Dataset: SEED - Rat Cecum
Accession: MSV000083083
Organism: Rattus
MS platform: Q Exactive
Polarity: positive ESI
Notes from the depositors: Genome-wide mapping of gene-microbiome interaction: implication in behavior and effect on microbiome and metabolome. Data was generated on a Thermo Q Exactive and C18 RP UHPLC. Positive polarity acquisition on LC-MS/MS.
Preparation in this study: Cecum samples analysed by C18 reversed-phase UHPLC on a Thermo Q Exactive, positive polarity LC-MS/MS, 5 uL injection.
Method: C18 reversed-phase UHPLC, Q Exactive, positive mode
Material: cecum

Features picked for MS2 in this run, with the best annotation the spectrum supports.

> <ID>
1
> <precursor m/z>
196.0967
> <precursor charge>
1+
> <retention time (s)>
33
(196.0965) 100 (C10H14NO3+ (precursor))
(96.0443) 61 (C5H6NO+ (C5H8O2 lost))
(113.9636) 21
(101.0600) 14 (C5H9O2+ (C5H5NO lost))
(55.0547) 8 (C4H7+ (C6H7NO3 lost))
(83.0493) 7 (C5H7O+ (C5H7NO2 lost))
(131.9738) 6
(80.0495) 3 (C5H6N+ (C5H8O3 lost))
(136.0758) 3 (C8H10NO+ (C2H4O2 lost))
(150.0908) 3 (C9H12NO+ (CH2O2 lost))
(72.9373) 3
(84.0811) 2
(172.9521) 2
(70.0653) 2
(150.0543) 2
(110.0603) 2
(183.0065) 2
(86.0963) 2
(178.0853) 2
(95.0494) 2
(89.8731) 2
(87.0441) 1
(75.0405) 1
(54.0371) 1
-> The ion is C10H14NO3+.
Ranked candidates for C10H13NO3 [M+H]+: 5-(4-oxo-1-pyridinyl)pentanoic acid, O=C(O)CCCCn1ccc(=O)cc1, p=15%; O=C([O-])CCCC[n+]1cccc(O)c1 (in silico), p=4%; none of these, p=81%

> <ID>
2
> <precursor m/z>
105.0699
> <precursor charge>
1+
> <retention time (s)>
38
(105.0698) 100 (C8H9+ (precursor))
(79.0543) 25 (C6H7+ (C2H2 lost))
(103.0541) 20
(53.0391) 5 (C4H5+ (C4H4 lost))
(95.0490) 3
(60.0812) 1
(80.0578) 1
(58.0655) 1
(81.0335) 1
-> The ion is C8H9+.

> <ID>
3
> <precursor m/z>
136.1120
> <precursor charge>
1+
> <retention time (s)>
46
(136.1119) 100 (C9H14N+ (precursor))
(121.0885) 4 (C8H11N+•)
(91.0543) 4 (C7H7+ (C2H7N lost))
(76.9334) 2
(119.0485) 1
(90.9478) 1
(108.0442) 1
(72.0676) 1
(56.9651) 1
(55.9348) 1
(57.9267) 1
-> The ion is C9H14N+.

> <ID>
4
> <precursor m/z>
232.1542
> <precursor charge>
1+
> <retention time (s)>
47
(85.0285) 100 (C4H5O2+ (C7H17NO2 lost))
(232.1536) 25 (C11H22NO4+ (precursor))
(72.0810) 25 (C4H10N+ (C7H12O4 lost))
(86.0965) 19 (C5H12N+ (C6H10O4 lost))
(173.0812) 11 (C8H13O4+ (C3H9N lost))
(84.9598) 6
(146.8313) 4
(60.0814) 4 (C3H10N+ (C8H12O4 lost))
(90.0467) 4
-> Fragments are those of a acylcarnitine. Mass fits CAR 4:0, C11H21NO4, as [M+H]+.

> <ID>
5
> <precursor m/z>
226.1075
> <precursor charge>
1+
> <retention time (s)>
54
(226.1075) 100 (C11H16NO4+ (precursor))
(126.0549) 63 (C6H8NO2+ (C5H8O2 lost))
(101.0597) 28 (C5H9O2+ (C6H7NO2 lost))
(55.0547) 14 (C4H7+ (C7H9NO4 lost))
(83.0493) 8 (C5H7O+ (C6H9NO3 lost))
(59.0496) 3 (C3H7O+ (C8H9NO3 lost))
-> Ion formula probably C11H16NO4+.
Ranked candidates for C11H15NO4 [M+H]+: 5-(3-hydroxy-2-methyl-4-oxo-1-pyridinyl)pentanoic acid, Cc1c(O)c(=O)ccn1CCCCC(=O)O, p=35%; none of these, p=65%

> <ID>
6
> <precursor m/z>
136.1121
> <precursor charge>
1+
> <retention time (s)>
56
(136.1120) 100 (C9H14N+ (precursor))
(121.0884) 7 (C8H11N+•)
(91.0542) 3 (C7H7+ (C2H7N lost))
(117.9592) 3
(76.9333) 2
(72.9376) 1
(90.9474) 1
(127.8649) 1
(55.9349) 1
(119.0490) 1
-> The ion is C9H14N+.

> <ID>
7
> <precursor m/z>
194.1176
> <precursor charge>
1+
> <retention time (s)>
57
(194.1174) 100 (C11H16NO2+ (precursor))
(135.0439) 66 (C8H7O2+ (C3H9N lost))
(58.0656) 18 (C3H8N+ (C8H8O2 lost))
(136.0471) 2
-> Likely formula C11H15NO2 ([M+H]+, ion C11H16NO2+).
Ranked candidates for C11H15NO2 [M+H]+: 1,3-Benzodioxolylbutanamine, CCC(N)Cc1ccc2c(c1)OCO2, p=10%; CNC(C)Cc1cccc(C(=O)O)c1 (in silico), p=6%; 3-[[ethyl(methyl)amino]methyl]benzoic acid, CCN(C)Cc1cccc(C(=O)O)c1, p=5%; none of these, p=79%

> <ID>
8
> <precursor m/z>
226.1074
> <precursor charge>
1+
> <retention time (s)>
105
(226.1077) 100 (C11H16NO4+ (precursor))
(126.0547) 71 (C6H8NO2+ (C5H8O2 lost))
(101.0595) 25 (C5H9O2+ (C6H7NO2 lost))
(157.0603) 12
(55.0546) 9 (C4H7+ (C7H9NO4 lost))
(180.1022) 7 (C10H14NO2+ (CH2O2 lost))
(83.0494) 6 (C5H7O+ (C6H9NO3 lost))
(81.0093) 5
(71.0851) 4 (C5H11+ (C6H5NO4 lost))
-> Ion formula probably C11H16NO4+.
Ranked candidates for C11H15NO4 [M+H]+: 5-(3-hydroxy-2-methyl-4-oxo-1-pyridinyl)pentanoic acid, Cc1c(O)c(=O)ccn1CCCCC(=O)O, p=35%; none of these, p=65%

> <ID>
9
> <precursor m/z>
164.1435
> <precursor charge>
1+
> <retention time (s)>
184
(164.1433) 100 (C11H18N+ (precursor))
(105.0699) 40 (C8H9+ (C3H9N lost))
(122.0961) 13 (C8H12N+ (C3H6 lost))
(136.0756) 7
(83.0970) 2
(144.8383) 1
-> Likely formula C11H17N ([M+H]+, ion C11H18N+).
Ranked candidates for C11H17N [M+H]+: N-(2-phenylethyl)propan-2-amine, CC(C)NCCc1ccccc1, p=21%; none of these, p=79%

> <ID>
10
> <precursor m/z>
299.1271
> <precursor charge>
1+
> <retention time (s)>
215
(133.0647) 100 (C9H9O+ (C9H10O3 lost))
(107.0490) 84 (C7H7O+ from *Cc1cccc(O)c1)
(263.1060) 19 (C18H15O2+ (2 H2O lost))
(281.1167) 13 (C18H17O3+ (H2O lost))
(134.0682) 11
(245.0959) 6 (C18H13O+ (3 H2O lost))
(145.0644) 6 (C10H9O+ (C8H10O3 lost))
(299.1290) 5 (C18H19O4+ (precursor))
(149.0596) 5 (C9H9O2+ (C9H10O2 lost))
(105.0700) 4 (C8H9+ (C10H10O4 lost))
(253.0838) 3
(84.1027) 3
(79.0542) 2 (C6H7+)
(51.9662) 2
-> [M+H]+ of Enterolactone (C18H18O4); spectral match. O=C1OCC(Cc2cccc(O)c2)C1Cc1cccc(O)c1

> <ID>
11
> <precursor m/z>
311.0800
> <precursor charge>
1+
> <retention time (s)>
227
(311.0797) 100 (C12H15N4O4S+ (precursor))
(156.0766) 82 (C6H10N3O2+ from *Nc1cc(OC)nc(OC)n1)
(156.0110) 71 (C6H6NO2S+ from *S(=O)(=O)c1ccc(N)cc1)
(108.0441) 34 (C6H6NO+)
(218.0233) 15 (C6H8N3O4S+ from *S(=O)(=O)Nc1cc(OC)nc(OC)n1)
(245.1032) 14 (C12H13N4O2+ (H2O2S lost))
(264.0840) 6
(282.0945) 5
(259.1476) 3
(295.1083) 3
(206.0720) 3
(172.8928) 3
(67.0256) 3
(61.9764) 2
-> C12H14N4O4S, seen as [M+H]+. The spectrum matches Sulfadimethoxine, COc1cc(NS(=O)(=O)c2ccc(N)cc2)nc(OC)n1 (MSI level 2).

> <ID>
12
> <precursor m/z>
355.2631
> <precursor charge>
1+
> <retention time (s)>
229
(355.2632) 100 (C24H35O2+ (precursor))
(105.0698) 13 (C8H9+)
(199.1479) 11 (C15H19+ (C9H16O2 lost))
(159.1166) 10 (C12H15+ (C12H20O2 lost))
(93.0696) 9 (C7H9+)
(213.1641) 9 (C16H21+ (C8H14O2 lost))
(95.0854) 8 (C7H11+)
(119.0854) 8 (C9H11+)
(107.0853) 7 (C8H11+)
(133.1011) 7 (C10H13+)
(81.0699) 7 (C6H9+)
(145.1012) 7 (C11H13+)
(147.1166) 7 (C11H15+)
(173.1324) 6 (C13H17+ (C11H18O2 lost))
(121.1010) 5 (C9H13+)
(161.1324) 5 (C12H17+ (C12H18O2 lost))
(337.2538) 5 (C24H33O+ (H2O lost))
(131.0856) 3 (C10H11+)
(157.1013) 3 (C12H13+ (C12H22O2 lost))
(109.1012) 3 (C8H13+)
(227.1797) 3 (C17H23+ (C7H12O2 lost))
(67.0546) 2 (C5H7+)
(101.0595) 2 (C5H9O2+)
(175.1480) 2 (C13H19+ (C11H16O2 lost))
(135.1167) 2 (C10H15+)
(197.1301) 2
(215.1795) 2 (C16H23+ (C8H12O2 lost))
(185.1314) 2 (C14H17+ (C10H18O2 lost))
(181.1229) 2 (C11H17O2+ (C13H18 lost))
(187.1479) 2 (C14H19+ (C10H16O2 lost))
(200.1529) 1
(319.2411) 1 (C24H31+ (2 H2O lost))
(336.2183) 1
(96.0414) 1
(218.8124) 1
-> The ion is C24H35O2+.

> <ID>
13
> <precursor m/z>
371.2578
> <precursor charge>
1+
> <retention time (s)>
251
(353.2477) 100 (C24H33O2+ (H2O lost))
(371.2580) 98 (C24H35O3+ (precursor))
(159.1170) 33 (C12H15+)
(227.1790) 32 (C17H23+ (C7H12O3 lost))
(145.1012) 28 (C11H13+)
(335.2372) 25 (C24H31O+ (2 H2O lost))
(121.1009) 22 (C9H13+)
(95.0854) 19 (C7H11+)
(157.1013) 19 (C12H13+)
(147.1168) 19 (C11H15+)
(93.0699) 11 (C7H9+)
(81.0699) 11 (C6H9+)
(173.1323) 11 (C13H17+ (C11H18O3 lost))
(175.1116) 9 (C12H15O+ (C12H20O2 lost))
(119.0854) 9 (C9H11+)
(317.2273) 9 (C24H29+ (3 H2O lost))
(135.1170) 8 (C10H15+)
(109.1013) 8 (C8H13+)
(105.0699) 8 (C8H9+)
(354.2516) 8
(311.2022) 8
(183.1181) 8
(197.1325) 7 (C15H17+ (C9H18O3 lost))
(225.1642) 7 (C17H21+ (C7H14O3 lost))
(101.0594) 7 (C5H9O2+)
(177.1270) 7 (C12H17O+ (C12H18O2 lost))
(133.1011) 7 (C10H13+)
(211.1486) 7 (C16H19+ (C8H16O3 lost))
(161.1323) 7 (C12H17+)
(107.0856) 7 (C8H11+)
(91.0537) 6 (C7H7+)
(131.0852) 6 (C10H11+)
(325.2548) 6
(155.0857) 5 (C12H11+)
(143.0853) 5 (C11H11+)
(149.1326) 5 (C11H17+)
-> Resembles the [M+H-2H2O]+ spectrum of Muricholic acid (CC(CCC(=O)O)C1CCC2C3C(O)C(O)C4CC(O)CCC4(C)C3CCC12C, m/z 373.2737); the precursor differs by -H2. 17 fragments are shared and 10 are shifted. That gives C24H35O3+. The scaffold is a hypothesis.

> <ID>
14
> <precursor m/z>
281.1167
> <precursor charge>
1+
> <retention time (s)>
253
(133.0647) 100 (C9H9O+ (C9H8O2 lost))
(281.1169) 19 (C18H17O3+ (precursor))
(263.1063) 18 (C18H15O2+ (H2O lost))
(149.0598) 9 (C9H9O2+ (C9H8O lost))
(245.0959) 7 (C18H13O+ (2 H2O lost))
(107.0490) 5 (C7H7O+ (C11H10O2 lost))
(105.0698) 5 (C8H9+ (C10H8O3 lost))
(134.0680) 4
(235.1121) 3
(264.1093) 2
-> The ion is C18H17O3+. Likely class: Furanoid lignans.

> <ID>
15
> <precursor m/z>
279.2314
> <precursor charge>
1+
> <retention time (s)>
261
(279.2331) 100 (C18H31O2+ (precursor))
(95.0855) 71 (C7H11+ (C11H20O2 lost))
(81.0701) 69 (C6H9+ (C12H22O2 lost))
(67.0545) 56 (C5H7+)
(109.1012) 33 (C8H13+ (C10H18O2 lost))
(121.1010) 28 (C9H13+ (C9H18O2 lost))
(123.1165) 16 (C9H15+ (C9H16O2 lost))
(261.2196) 16
(135.1167) 15 (C10H15+ (C8H16O2 lost))
(83.0855) 14 (C6H11+ (C12H20O2 lost))
(93.0701) 14 (C7H9+ (C11H22O2 lost))
(147.1170) 13 (C11H15+ (C7H16O2 lost))
(107.0860) 12 (C8H11+ (C10H20O2 lost))
(69.0701) 10 (C5H9+)
(243.2133) 9
(105.0702) 9 (C8H9+ (C10H22O2 lost))
(137.1331) 8 (C10H17+ (C8H14O2 lost))
(79.0542) 8 (C6H7+)
(262.2244) 8
(99.0803) 7 (C6H11O+ (C12H20O lost))
(80.9480) 7
(136.1495) 7
(187.7901) 6
(55.0546) 6 (C4H7+)
(65.0346) 6
-> The ion is C18H31O2+.

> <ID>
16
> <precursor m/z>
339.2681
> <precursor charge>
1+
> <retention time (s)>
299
(339.2689) 100 (C24H35O+ (precursor))
(321.2579) 66 (C24H33+ (H2O lost))
(81.0700) 12 (C6H9+)
(227.1797) 10 (C17H23+ (C7H12O lost))
(54.9825) 6
-> The ion is C24H35O+.
Ranked candidates for C24H34O [M+H]+: CC12CCC3C(CCC4CC(=C5C=CC=C5)CCC43C)C1CCC2O, p=25%; C=CCC12CCC(C=C)CC1=CCC1C3CCCC(=O)C3(C)CCC12, p=4%; CC(C=CC1CC1(C)c1ccc2c(c1)C(C)(C)CCC2(C)C)=CCO, p=3%; none of these, p=68%

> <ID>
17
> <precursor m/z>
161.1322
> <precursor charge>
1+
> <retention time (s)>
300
(161.1324) 100 (C12H17+ (precursor))
(119.0855) 53 (C9H11+ (C3H6 lost))
(105.0697) 41 (C8H9+ (C4H8 lost))
(133.1012) 26 (C10H13+ (C2H4 lost))
(91.0540) 15 (C7H7+ (C5H10 lost))
(78.9305) 7
(81.0699) 7 (C6H9+ (C6H8 lost))
(84.9597) 5
(119.9576) 4
(69.0700) 4 (C5H9+ (C7H8 lost))
(77.9454) 3
-> The ion is C12H17+.

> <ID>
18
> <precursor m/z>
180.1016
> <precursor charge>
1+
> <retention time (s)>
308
(180.1017) 100 (C10H14NO2+ (precursor))
(138.0912) 15 (C8H12NO+ (C2H2O lost))
(120.0807) 15 (C8H10N+ (C2H4O2 lost))
(121.0884) 10 (C8H11N+•)
(121.1010) 8 (C9H13+ (CHNO2 lost))
(162.0912) 6 (C10H12NO+ (H2O lost))
(136.1120) 4 (C9H14N+ (CO2 lost))
(110.0964) 3 (C7H12N+ (C3H2O2 lost))
(134.0963) 2 (C9H12N+ (CH2O2 lost))
(116.9718) 2
(163.1115) 2
(56.9653) 2
(119.0855) 1 (C9H11+ (CH3NO2 lost))
(93.0698) 1 (C7H9+ (C3H5NO2 lost))
(107.0730) 1
(139.0946) 1
(140.0679) 1
(135.1051) 1
(97.9914) 1
(108.0812) 1
(135.1159) 1
-> The ion is C10H14NO2+.
